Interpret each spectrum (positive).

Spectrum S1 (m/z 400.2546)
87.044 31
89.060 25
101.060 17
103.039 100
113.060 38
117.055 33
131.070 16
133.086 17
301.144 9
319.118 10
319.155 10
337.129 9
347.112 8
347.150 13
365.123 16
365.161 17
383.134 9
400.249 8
Likely formula C17H34O9 ([M+NH4]+, ion C17H38NO9+). Estimated probability 0.96. Retention time: 288 s.
Annotated peaks: 87.044 C4H7O2+; 89.060 C4H9O2+; 101.060 C5H9O2+; 103.039 C4H7O3+; 113.060 C6H9O2+; 117.055 C5H9O3+; 131.070 C6H11O3+; 133.086 C6H13O3+

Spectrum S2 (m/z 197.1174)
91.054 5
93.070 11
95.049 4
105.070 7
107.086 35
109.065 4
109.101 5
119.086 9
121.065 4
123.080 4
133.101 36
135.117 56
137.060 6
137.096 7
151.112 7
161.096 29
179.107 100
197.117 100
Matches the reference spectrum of Loliolide. Formula C11H16O3, ion [M+H]+, structure C12=CC(=O)OC1(C)CC(O)CC2(C)C. Belongs to Benzofurans. Retention time: 289 s.
Annotated peaks: 91.054 C7H7+; 93.070 C7H9+; 95.049 C6H7O+; 105.070 C8H9+; 107.086 C8H11+; 109.065 C7H9O+; 109.101 C8H13+; 119.086 C9H11+; 121.065 C8H9O+; 123.080 C8H11O+; 133.101 C10H13+; 135.117 C10H15+; 137.060 C8H9O2+; 137.096 C9H13O+; 151.112 C10H15O+; 161.096 C11H13O+; 179.107 C11H15O2+; 197.117 C11H17O3+ precursor

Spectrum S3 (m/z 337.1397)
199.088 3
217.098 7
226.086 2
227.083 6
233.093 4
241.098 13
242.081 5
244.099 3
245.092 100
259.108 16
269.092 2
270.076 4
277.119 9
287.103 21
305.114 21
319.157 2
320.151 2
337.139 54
Ion formula C16H21N2O6+; adduct and structure open. Estimated probability 0.94. Retention time: 290 s.
Annotated peaks: 217.098 C12H13N2O2+; 227.083 C13H11N2O2+; 241.098 C14H13N2O2+; 242.081 C14H12NO3+; 245.092 C13H13N2O3+; 259.108 C14H15N2O3+; 277.119 C14H17N2O4+; 287.103 C15H15N2O4+; 305.114 C15H17N2O5+; 337.139 C16H21N2O6+ precursor

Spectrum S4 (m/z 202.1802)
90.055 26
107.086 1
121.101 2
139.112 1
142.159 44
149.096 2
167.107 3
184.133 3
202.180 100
Likely formula C11H23NO2 ([M+H]+, ion C11H24NO2+). Estimated probability 0.97. Retention time: 291 s.
Annotated peaks: 90.055 C3H8NO2+; 121.101 C9H13+; 142.159 C9H20N+; 202.180 C11H24NO2+ precursor

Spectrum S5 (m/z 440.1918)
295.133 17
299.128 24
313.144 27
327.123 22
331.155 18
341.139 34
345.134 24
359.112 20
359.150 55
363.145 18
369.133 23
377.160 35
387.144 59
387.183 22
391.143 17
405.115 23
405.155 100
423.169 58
Likely formula C21H26O9 ([M+NH4]+, ion C21H30NO9+). Estimated probability 0.96. Retention time: 294 s.
Annotated peaks: 295.133 C19H19O3+; 299.128 C18H19O4+; 313.144 C19H21O4+; 327.123 C19H19O5+; 331.155 C19H23O5+; 341.139 C20H21O5+; 345.134 C19H21O6+; 359.150 C20H23O6+; 363.145 C19H23O7+; 369.133 C21H21O6+; 377.160 C20H25O7+; 387.144 C21H23O7+; 405.155 C21H25O8+

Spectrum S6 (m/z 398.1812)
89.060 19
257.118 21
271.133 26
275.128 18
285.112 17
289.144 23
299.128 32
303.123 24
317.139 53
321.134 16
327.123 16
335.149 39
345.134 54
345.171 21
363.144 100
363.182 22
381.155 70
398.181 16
Likely formula C19H24O8 ([M+NH4]+, ion C19H28NO8+). Estimated probability 0.98. Retention time: 294 s.
Annotated peaks: 89.060 C4H9O2+; 257.118 C16H17O3+; 271.133 C17H19O3+; 275.128 C16H19O4+; 285.112 C17H17O4+; 289.144 C17H21O4+; 299.128 C18H19O4+; 303.123 C17H19O5+; 317.139 C18H21O5+; 321.134 C17H21O6+; 327.123 C19H19O5+; 335.149 C18H23O6+; 345.134 C19H21O6+; 363.144 C19H23O7+; 381.155 C19H25O8+; 398.181 C19H28NO8+ precursor

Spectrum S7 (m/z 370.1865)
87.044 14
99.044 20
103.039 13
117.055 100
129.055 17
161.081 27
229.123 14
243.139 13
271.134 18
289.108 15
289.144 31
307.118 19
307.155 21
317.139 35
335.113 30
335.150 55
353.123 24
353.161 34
Ion formula C18H28NO7+; adduct and structure open. Estimated probability 0.99. Retention time: 295 s.
Annotated peaks: 87.044 C4H7O2+; 99.044 C5H7O2+; 103.039 C4H7O3+; 117.055 C5H9O3+; 129.055 C6H9O3+; 161.081 C7H13O4+; 229.123 C15H17O2+; 243.139 C16H19O2+; 271.134 C17H19O3+; 289.108 C16H17O5+; 289.144 C17H21O4+; 307.118 C16H19O6+; 307.155 C17H23O5+; 317.139 C18H21O5+; 335.150 C18H23O6+

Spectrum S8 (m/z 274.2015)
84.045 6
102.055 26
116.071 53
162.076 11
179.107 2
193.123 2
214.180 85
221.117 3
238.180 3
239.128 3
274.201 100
Likely formula C14H27NO4 ([M+H]+, ion C14H28NO4+). Class: Carboxylic acids and derivatives. Estimated probability 0.98. Retention time: 296 s.
Annotated peaks: 84.045 C4H6NO+; 102.055 C4H8NO2+; 116.071 C5H10NO2+; 162.076 C6H12NO4+; 214.180 C12H24NO2+; 274.201 C14H28NO4+ precursor
Ranked candidates for C14H27NO4 [M+H]+: 3-[2-carboxyethyl(octyl)amino]propanoic acid, CCCCCCCCN(CCC(=O)O)CCC(=O)O, p=0.36; 3-[2-carboxyethyl(2-ethylhexyl)amino]propanoic acid, CCCCC(CC)CN(CCC(=O)O)CCC(=O)O, p=0.18; none of these, p=0.46

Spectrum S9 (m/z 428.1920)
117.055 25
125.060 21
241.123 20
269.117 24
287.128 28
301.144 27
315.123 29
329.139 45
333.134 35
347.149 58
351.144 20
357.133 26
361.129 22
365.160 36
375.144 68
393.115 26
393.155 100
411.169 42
Likely formula C20H26O9 ([M+NH4]+, ion C20H30NO9+). Estimated probability 0.96. Retention time: 296 s.
Annotated peaks: 117.055 C5H9O3+; 125.060 C7H9O2+; 269.117 C17H17O3+; 287.128 C17H19O4+; 301.144 C18H21O4+; 315.123 C18H19O5+; 329.139 C19H21O5+; 333.134 C18H21O6+; 347.149 C19H23O6+; 351.144 C18H23O7+; 357.133 C20H21O6+; 361.129 C19H21O7+; 365.160 C19H25O7+; 375.144 C20H23O7+; 393.155 C20H25O8+

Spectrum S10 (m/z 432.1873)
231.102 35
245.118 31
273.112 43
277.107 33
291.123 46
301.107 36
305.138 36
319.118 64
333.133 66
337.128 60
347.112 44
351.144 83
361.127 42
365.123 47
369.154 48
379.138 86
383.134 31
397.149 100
Likely formula C19H26O10 ([M+NH4]+, ion C19H30NO10+). Estimated probability 0.93. Retention time: 297 s.
Annotated peaks: 231.102 C14H15O3+; 273.112 C16H17O4+; 291.123 C16H19O5+; 301.107 C17H17O5+; 305.138 C17H21O5+; 319.118 C17H19O6+; 333.133 C18H21O6+; 337.128 C17H21O7+; 347.112 C18H19O7+; 351.144 C18H23O7+; 365.123 C18H21O8+; 369.154 C18H25O8+; 379.138 C19H23O8+; 383.134 C18H23O9+; 397.149 C19H25O9+

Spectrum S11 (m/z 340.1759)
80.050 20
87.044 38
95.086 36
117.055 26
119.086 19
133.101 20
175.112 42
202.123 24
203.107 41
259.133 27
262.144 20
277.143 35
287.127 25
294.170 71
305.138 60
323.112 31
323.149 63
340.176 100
Ion formula C17H26NO6+; adduct and structure open. Estimated probability 1.00. Retention time: 298 s.
Annotated peaks: 80.050 C5H6N+; 87.044 C4H7O2+; 95.086 C7H11+; 117.055 C5H9O3+; 119.086 C9H11+; 133.101 C10H13+; 175.112 C12H15O+; 202.123 C13H16NO+; 203.107 C13H15O2+; 259.133 C16H19O3+; 262.144 C15H20NO3+; 277.143 C16H21O4+; 287.127 C17H19O4+; 294.170 C16H24NO4+; 305.138 C17H21O5+; 323.149 C17H23O6+; 340.176 C17H26NO6+ precursor

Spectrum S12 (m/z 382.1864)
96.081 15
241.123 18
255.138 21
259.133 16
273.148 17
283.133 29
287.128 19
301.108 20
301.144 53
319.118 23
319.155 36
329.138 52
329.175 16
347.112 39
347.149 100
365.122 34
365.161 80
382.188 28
Ion formula C19H28NO7+; adduct and structure open. Estimated probability 1.00. Retention time: 298 s.
Annotated peaks: 241.123 C16H17O2+; 255.138 C17H19O2+; 259.133 C16H19O3+; 273.148 C17H21O3+; 283.133 C18H19O3+; 287.128 C17H19O4+; 301.108 C17H17O5+; 301.144 C18H21O4+; 319.118 C17H19O6+; 319.155 C18H23O5+; 329.138 C19H21O5+; 347.149 C19H23O6+; 365.161 C19H25O7+; 382.188 C19H28NO7+ precursor

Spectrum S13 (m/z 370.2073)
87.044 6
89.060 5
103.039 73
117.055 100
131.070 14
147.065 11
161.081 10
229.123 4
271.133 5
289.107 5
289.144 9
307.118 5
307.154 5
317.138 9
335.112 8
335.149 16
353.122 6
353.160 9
Likely formula C15H28O9 ([M+NH4]+, ion C15H32NO9+). Class: Carboxylic acids and derivatives. Estimated probability 0.98. Retention time: 300 s.
Annotated peaks: 87.044 C4H7O2+; 89.060 C4H9O2+; 103.039 C4H7O3+; 117.055 C5H9O3+; 131.070 C6H11O3+; 147.065 C6H11O4+; 161.081 C7H13O4+

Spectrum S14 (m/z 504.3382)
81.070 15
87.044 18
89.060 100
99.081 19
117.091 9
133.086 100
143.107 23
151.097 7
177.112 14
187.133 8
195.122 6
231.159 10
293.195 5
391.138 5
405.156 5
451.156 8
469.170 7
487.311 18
Likely formula C22H46O11 ([M+NH4]+, ion C22H50NO11+). Class: Organooxygen compounds. Estimated probability 0.95. Retention time: 300 s.
Annotated peaks: 81.070 C6H9+; 87.044 C4H7O2+; 89.060 C4H9O2+; 99.081 C6H11O+; 117.091 C6H13O2+; 133.086 C6H13O3+; 143.107 C8H15O2+; 151.097 C6H15O4+; 177.112 C8H17O4+; 187.133 C10H19O3+; 195.122 C8H19O5+; 231.159 C12H23O4+; 487.311 C22H47O11+

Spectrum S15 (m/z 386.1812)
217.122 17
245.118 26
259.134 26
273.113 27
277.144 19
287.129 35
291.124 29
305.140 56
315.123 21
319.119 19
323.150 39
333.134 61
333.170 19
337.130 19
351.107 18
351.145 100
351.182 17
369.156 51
Likely formula C18H24O8 ([M+NH4]+, ion C18H28NO8+). Estimated probability 0.98. Retention time: 301 s.
Annotated peaks: 217.122 C14H17O2+; 245.118 C15H17O3+; 259.134 C16H19O3+; 273.113 C16H17O4+; 277.144 C16H21O4+; 287.129 C17H19O4+; 291.124 C16H19O5+; 305.140 C17H21O5+; 315.123 C18H19O5+; 319.119 C17H19O6+; 323.150 C17H23O6+; 333.134 C18H21O6+; 351.145 C18H23O7+; 369.156 C18H25O8+

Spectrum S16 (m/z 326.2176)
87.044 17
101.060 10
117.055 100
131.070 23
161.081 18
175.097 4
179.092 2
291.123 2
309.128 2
Likely formula C14H28O7 ([M+NH4]+, ion C14H32NO7+). Estimated probability 0.98. Retention time: 301 s.
Annotated peaks: 87.044 C4H7O2+; 101.060 C5H9O2+; 117.055 C5H9O3+; 131.070 C6H11O3+; 161.081 C7H13O4+; 175.097 C8H15O4+

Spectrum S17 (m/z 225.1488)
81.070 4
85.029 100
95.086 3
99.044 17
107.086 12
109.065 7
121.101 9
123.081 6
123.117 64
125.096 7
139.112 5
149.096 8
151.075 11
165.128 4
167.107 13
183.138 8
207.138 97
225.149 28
Likely formula C13H20O3 ([M+H]+, ion C13H21O3+). Estimated probability 0.96. Retention time: 304 s.
Annotated peaks: 81.070 C6H9+; 85.029 C4H5O2+; 99.044 C5H7O2+; 107.086 C8H11+; 109.065 C7H9O+; 121.101 C9H13+; 123.081 C8H11O+; 123.117 C9H15+; 125.096 C8H13O+; 139.112 C9H15O+; 149.096 C10H13O+; 151.075 C9H11O2+; 167.107 C10H15O2+; 183.138 C11H19O2+; 207.138 C13H19O2+; 225.149 C13H21O3+ precursor

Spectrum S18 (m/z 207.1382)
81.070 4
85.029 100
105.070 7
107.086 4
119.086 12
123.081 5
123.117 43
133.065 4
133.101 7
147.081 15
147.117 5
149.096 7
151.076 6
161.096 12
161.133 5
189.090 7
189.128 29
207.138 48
Ion formula C13H19O2+; adduct and structure open. Estimated probability 0.99. Retention time: 306 s.
Annotated peaks: 81.070 C6H9+; 85.029 C4H5O2+; 105.070 C8H9+; 107.086 C8H11+; 119.086 C9H11+; 123.081 C8H11O+; 123.117 C9H15+; 133.065 C9H9O+; 133.101 C10H13+; 147.081 C10H11O+; 147.117 C11H15+; 149.096 C10H13O+; 151.076 C9H11O2+; 161.096 C11H13O+; 161.133 C12H17+; 189.128 C13H17O+; 207.138 C13H19O2+ precursor

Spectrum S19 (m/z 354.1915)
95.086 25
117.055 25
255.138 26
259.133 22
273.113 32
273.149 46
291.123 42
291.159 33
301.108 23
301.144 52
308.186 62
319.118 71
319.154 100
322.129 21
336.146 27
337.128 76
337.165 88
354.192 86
Ion formula C18H28NO6+; adduct and structure open. Estimated probability 1.00. Retention time: 308 s.
Annotated peaks: 95.086 C7H11+; 117.055 C5H9O3+; 255.138 C17H19O2+; 259.133 C16H19O3+; 273.113 C16H17O4+; 273.149 C17H21O3+; 291.123 C16H19O5+; 291.159 C17H23O4+; 301.144 C18H21O4+; 308.186 C17H26NO4+; 319.154 C18H23O5+; 337.165 C18H25O6+; 354.192 C18H28NO6+ precursor

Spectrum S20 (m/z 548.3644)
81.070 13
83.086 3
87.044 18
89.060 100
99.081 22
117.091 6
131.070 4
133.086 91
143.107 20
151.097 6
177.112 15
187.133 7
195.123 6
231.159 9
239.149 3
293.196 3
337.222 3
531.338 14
Likely formula C24H50O12 ([M+NH4]+, ion C24H54NO12+). Estimated probability 0.99. Retention time: 308 s.
Annotated peaks: 81.070 C6H9+; 87.044 C4H7O2+; 89.060 C4H9O2+; 99.081 C6H11O+; 117.091 C6H13O2+; 131.070 C6H11O3+; 133.086 C6H13O3+; 143.107 C8H15O2+; 151.097 C6H15O4+; 177.112 C8H17O4+; 187.133 C10H19O3+; 195.123 C8H19O5+; 231.159 C12H23O4+; 531.338 C24H51O12+

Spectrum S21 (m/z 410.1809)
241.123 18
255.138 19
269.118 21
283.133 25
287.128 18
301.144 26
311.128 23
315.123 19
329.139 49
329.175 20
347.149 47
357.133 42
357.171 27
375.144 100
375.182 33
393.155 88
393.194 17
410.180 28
Likely formula C20H24O8 ([M+NH4]+, ion C20H28NO8+). Estimated probability 0.97. Retention time: 311 s.
Annotated peaks: 241.123 C16H17O2+; 255.138 C17H19O2+; 269.118 C17H17O3+; 283.133 C18H19O3+; 287.128 C17H19O4+; 301.144 C18H21O4+; 311.128 C19H19O4+; 315.123 C18H19O5+; 329.139 C19H21O5+; 347.149 C19H23O6+; 357.133 C20H21O6+; 375.144 C20H23O7+; 393.155 C20H25O8+; 410.180 C20H28NO8+ precursor

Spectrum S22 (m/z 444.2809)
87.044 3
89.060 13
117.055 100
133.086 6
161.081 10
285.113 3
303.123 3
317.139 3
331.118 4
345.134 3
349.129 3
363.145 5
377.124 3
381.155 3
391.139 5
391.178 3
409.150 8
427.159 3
Likely formula C19H38O10 ([M+NH4]+, ion C19H42NO10+). Estimated probability 0.99. Retention time: 312 s.
Annotated peaks: 89.060 C4H9O2+; 117.055 C5H9O3+; 133.086 C6H13O3+; 161.081 C7H13O4+

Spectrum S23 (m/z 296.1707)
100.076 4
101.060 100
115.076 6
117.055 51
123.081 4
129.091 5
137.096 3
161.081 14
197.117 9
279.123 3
Likely formula C12H22O7 ([M+NH4]+, ion C12H26NO7+). Estimated probability 0.92. Retention time: 312 s.
Annotated peaks: 101.060 C5H9O2+; 115.076 C6H11O2+; 117.055 C5H9O3+; 123.081 C8H11O+; 129.091 C7H13O2+; 161.081 C7H13O4+; 197.117 C11H17O3+

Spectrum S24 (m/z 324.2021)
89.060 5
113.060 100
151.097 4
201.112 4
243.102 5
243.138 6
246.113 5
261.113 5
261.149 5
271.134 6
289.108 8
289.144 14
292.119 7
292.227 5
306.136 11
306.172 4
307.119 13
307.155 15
Unassigned. Retention time: 314 s.

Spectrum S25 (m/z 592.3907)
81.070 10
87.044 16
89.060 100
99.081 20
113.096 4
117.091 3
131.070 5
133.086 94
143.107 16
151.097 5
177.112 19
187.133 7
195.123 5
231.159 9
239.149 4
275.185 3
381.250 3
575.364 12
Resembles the [M+NH4]+ spectrum of dodecaethylene glycol (OCCOCCOCCOCCOCCOCCOCCOCCOCCOCCOCCOCCO, m/z 564.3590); the precursor differs by +C2H4. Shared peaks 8, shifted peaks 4. Formula C26H54O13, [M+NH4]+. Treat the relationship as a lead only. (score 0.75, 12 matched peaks). Retention time: 317 s.
Annotated peaks: 87.044 C4H7O2+; 89.060 C4H9O2+; 117.091 C6H13O2+; 131.070 C6H11O3+; 133.086 C6H13O3+; 177.112 C8H17O4+; 575.364 C26H55O13+

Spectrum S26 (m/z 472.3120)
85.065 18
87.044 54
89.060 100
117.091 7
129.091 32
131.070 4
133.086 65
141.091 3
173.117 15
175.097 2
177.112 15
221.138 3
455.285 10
Likely formula C21H42O10 ([M+NH4]+, ion C21H46NO10+). Class: Organooxygen compounds. Estimated probability 0.95. Retention time: 317 s.
Annotated peaks: 85.065 C5H9O+; 87.044 C4H7O2+; 89.060 C4H9O2+; 117.091 C6H13O2+; 129.091 C7H13O2+; 133.086 C6H13O3+; 173.117 C9H17O3+; 177.112 C8H17O4+; 455.285 C21H43O10+
Ranked candidates for C21H42O10 [M+NH4]+: C=CCOCCOCCOCCOCCOCCOCCOCCOCCOCCO, p=0.46; none of these, p=0.54

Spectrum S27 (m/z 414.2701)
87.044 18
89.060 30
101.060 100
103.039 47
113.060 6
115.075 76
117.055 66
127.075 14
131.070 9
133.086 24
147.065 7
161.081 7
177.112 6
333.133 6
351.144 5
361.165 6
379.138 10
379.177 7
Likely formula C18H36O9 ([M+NH4]+, ion C18H40NO9+). Estimated probability 0.98. Retention time: 318 s.
Annotated peaks: 87.044 C4H7O2+; 89.060 C4H9O2+; 101.060 C5H9O2+; 103.039 C4H7O3+; 113.060 C6H9O2+; 115.075 C6H11O2+; 117.055 C5H9O3+; 127.075 C7H11O2+; 131.070 C6H11O3+; 133.086 C6H13O3+; 147.065 C6H11O4+; 161.081 C7H13O4+; 177.112 C8H17O4+

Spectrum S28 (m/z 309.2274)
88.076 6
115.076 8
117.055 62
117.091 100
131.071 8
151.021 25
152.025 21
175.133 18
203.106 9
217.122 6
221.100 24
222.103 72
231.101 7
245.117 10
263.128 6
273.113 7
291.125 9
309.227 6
Likely formula C15H32O6 ([M+H]+, ion C15H33O6+). Estimated probability 0.95. Retention time: 318 s.
Annotated peaks: 115.076 C6H11O2+; 117.055 C5H9O3+; 117.091 C6H13O2+; 131.071 C6H11O3+; 175.133 C9H19O3+; 309.227 C15H33O6+ precursor
Ranked candidates for C15H32O6 [M+H]+: PPG (5), CC(O)COC(C)COC(C)COC(C)COC(C)CO, p=0.10; none of these, p=0.90

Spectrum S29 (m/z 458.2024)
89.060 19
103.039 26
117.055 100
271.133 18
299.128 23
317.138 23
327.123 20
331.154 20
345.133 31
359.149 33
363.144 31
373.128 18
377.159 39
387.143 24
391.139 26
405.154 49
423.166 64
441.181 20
Likely formula C21H28O10 ([M+NH4]+, ion C21H32NO10+). Estimated probability 0.95. Retention time: 319 s.
Annotated peaks: 89.060 C4H9O2+; 103.039 C4H7O3+; 117.055 C5H9O3+; 299.128 C18H19O4+; 317.138 C18H21O5+; 327.123 C19H19O5+; 331.154 C19H23O5+; 345.133 C19H21O6+; 359.149 C20H23O6+; 363.144 C19H23O7+; 373.128 C20H21O7+; 377.159 C20H25O7+; 391.139 C20H23O8+; 405.154 C21H25O8+; 423.166 C21H27O9+

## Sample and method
Source given for the study: Ocean Environmental Samples
Instrument: Q Exactive
Sample: method: Q Exactive
Dataset: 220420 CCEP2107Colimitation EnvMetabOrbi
Tags: Ocean
